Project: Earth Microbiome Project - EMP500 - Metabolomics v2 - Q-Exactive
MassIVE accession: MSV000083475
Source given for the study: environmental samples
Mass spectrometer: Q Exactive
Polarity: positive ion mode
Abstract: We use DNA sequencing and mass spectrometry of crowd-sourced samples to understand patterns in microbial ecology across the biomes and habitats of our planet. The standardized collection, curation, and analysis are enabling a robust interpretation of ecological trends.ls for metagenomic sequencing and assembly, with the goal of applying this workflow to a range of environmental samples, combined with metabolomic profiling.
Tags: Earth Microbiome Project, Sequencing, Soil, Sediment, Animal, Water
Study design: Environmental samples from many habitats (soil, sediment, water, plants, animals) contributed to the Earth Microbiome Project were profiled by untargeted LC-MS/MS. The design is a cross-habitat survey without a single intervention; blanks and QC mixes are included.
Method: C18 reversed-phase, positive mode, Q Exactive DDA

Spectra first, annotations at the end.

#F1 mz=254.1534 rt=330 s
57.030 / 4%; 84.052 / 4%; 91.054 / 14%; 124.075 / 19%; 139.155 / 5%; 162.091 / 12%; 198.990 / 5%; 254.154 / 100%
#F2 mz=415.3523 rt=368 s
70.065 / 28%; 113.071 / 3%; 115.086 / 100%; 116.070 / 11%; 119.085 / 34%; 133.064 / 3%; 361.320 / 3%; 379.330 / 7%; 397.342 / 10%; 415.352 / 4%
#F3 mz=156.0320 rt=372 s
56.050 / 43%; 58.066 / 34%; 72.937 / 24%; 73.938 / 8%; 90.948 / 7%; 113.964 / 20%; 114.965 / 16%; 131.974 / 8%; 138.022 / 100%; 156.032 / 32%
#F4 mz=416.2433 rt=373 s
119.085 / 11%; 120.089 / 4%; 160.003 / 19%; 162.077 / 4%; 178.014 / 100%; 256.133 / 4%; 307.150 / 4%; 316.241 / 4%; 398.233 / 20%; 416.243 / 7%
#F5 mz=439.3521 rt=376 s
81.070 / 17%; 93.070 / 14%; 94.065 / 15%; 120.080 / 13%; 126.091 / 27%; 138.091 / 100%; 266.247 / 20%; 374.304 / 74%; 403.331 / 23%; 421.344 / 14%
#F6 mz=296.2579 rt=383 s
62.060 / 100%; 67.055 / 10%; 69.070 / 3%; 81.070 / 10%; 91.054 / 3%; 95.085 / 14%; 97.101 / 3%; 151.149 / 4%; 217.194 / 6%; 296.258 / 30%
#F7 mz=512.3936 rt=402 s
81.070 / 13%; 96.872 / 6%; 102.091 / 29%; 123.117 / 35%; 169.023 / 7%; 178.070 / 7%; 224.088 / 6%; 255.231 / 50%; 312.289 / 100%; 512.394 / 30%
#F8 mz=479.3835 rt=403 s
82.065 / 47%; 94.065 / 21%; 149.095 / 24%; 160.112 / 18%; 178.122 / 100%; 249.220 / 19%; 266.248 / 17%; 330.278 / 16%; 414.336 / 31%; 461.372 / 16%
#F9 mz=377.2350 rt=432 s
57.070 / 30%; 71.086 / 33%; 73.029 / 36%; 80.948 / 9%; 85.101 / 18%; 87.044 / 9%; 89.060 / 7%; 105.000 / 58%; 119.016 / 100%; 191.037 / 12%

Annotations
F1 (254.1534): Composition C17H20NO+; not identified further.
Possible structures for C17H20NO [M]+ (probability): 12% benzyl-dimethyl-phenacylazanium, C[N+](C)(CC(=O)c1ccccc1)Cc1ccccc1; 88% something else
Fragment ions: m/z 91.054 C7H7+ (C10H13NO lost); m/z 124.075 C7H10NO+ (C10H10 lost); m/z 162.091 C10H12NO+ (C7H8 lost); m/z 254.154 C17H20NO+ precursor
F2 (415.3523): Ion C23H47N2O4+, likely [M+H]+ of C23H46N2O4; structure open.
Possible structures for C23H46N2O4 [M+H]+ (probability): 19% 3-hydroxyoctadecanoyl ornithine, CCCCCCCCCCCCCCCC(O)CC(=O)NC(CCCN)C(=O)O; 81% something else
Fragment ions: m/z 70.065 C4H8N+; m/z 115.086 C5H11N2O+; m/z 116.070 C5H10NO2+; m/z 119.085 C9H11+; m/z 379.330 C23H43N2O2+ (2 H2O lost); m/z 397.342 C23H45N2O3+ (H2O lost); m/z 415.352 C23H47N2O4+ precursor
F3 (156.0320): Ion C3H10NO4S+, likely [M+H]+ of C3H9NO4S; structure open. Likely class: Organic sulfonic acids and derivatives. Estimated probability 0.95.
Possible structures for C3H9NO4S [M+H]+ (probability): 13% Cysteinolic acid, NC(CO)CS(=O)(=O)O; 5% CNC(O)CS(=O)(=O)O (in silico); 4% 2-[hydroxy(methyl)amino]ethanesulfonic acid, CN(O)CCS(=O)(=O)O; 3% 3-amino-2-hydroxypropane-1-sulfonic acid, NCC(O)CS(=O)(=O)O; 75% something else
Fragment ions: m/z 56.050 C3H6N+ (H4O4S lost); m/z 58.066 C3H8N+ (H2O4S lost); m/z 138.022 C3H8NO3S+ (H2O lost); m/z 156.032 C3H10NO4S+ precursor
F4 (416.2433): Ion C19H39NNaO5S+, likely [M+Na]+ of C19H39NO5S; structure open. Estimated probability 0.96.
Fragment ions: m/z 119.085 C9H11+; m/z 398.233 C19H37NNaO4S+ (H2O lost); m/z 416.243 C19H39NNaO5S+ precursor
F5 (439.3521): Ion C25H47N2O4+, likely [M+H]+ of C25H46N2O4; structure open. Estimated probability 0.70.
Fragment ions: m/z 81.070 C6H9+; m/z 93.070 C7H9+; m/z 94.065 C6H8N+; m/z 120.080 C8H10N+; m/z 126.091 C7H12NO+; m/z 138.091 C8H12NO+; m/z 266.247 C17H32NO+ (C8H15NO3 lost); m/z 374.304 C24H40NO2+ (CH7NO2 lost); m/z 403.331 C25H43N2O2+ (2 H2O lost)
F6 (296.2579): Fragments are those of a N-acylethanolamine. Mass fits NAE 16:2, C18H33NO2, as [M+H]+.
Fragment ions: m/z 62.060 C2H8NO+; m/z 67.055 C5H7+; m/z 81.070 C6H9+; m/z 95.085 C7H11+; m/z 217.194 C16H25+ (C2H9NO2 lost); m/z 296.258 C18H34NO2+ precursor
F7 (512.3936): Best ion formula, uncertain: C29H54NO6+.
Fragment ions: m/z 81.070 C6H9+; m/z 102.091 C5H12NO+; m/z 123.117 C9H15+; m/z 255.231 C16H31O2+; m/z 312.289 C19H38NO2+; m/z 512.394 C29H54NO6+ precursor
F8 (479.3835): Composition C28H51N2O4+; not identified further.
Fragment ions: m/z 82.065 C5H8N+; m/z 94.065 C6H8N+; m/z 149.095 C10H13O+; m/z 160.112 C11H14N+; m/z 178.122 C11H16NO+; m/z 249.220 C17H29O+; m/z 266.248 C17H32NO+; m/z 330.278 C22H36NO+ (C6H15NO3 lost); m/z 414.336 C27H44NO2+ (CH7NO2 lost); m/z 461.372 C28H49N2O3+ (H2O lost)
F9 (377.2350): Ion C19H37O5S+, likely [M+H]+ of C19H36O5S; structure open. Estimated probability 0.88.
Fragment ions: m/z 57.070 C4H9+; m/z 71.086 C5H11+; m/z 73.029 C3H5O2+; m/z 85.101 C6H13+; m/z 87.044 C4H7O2+; m/z 105.000 C3H5O2S+; m/z 119.016 C4H7O2S+; m/z 191.037 C7H11O4S+ (C12H26O lost)
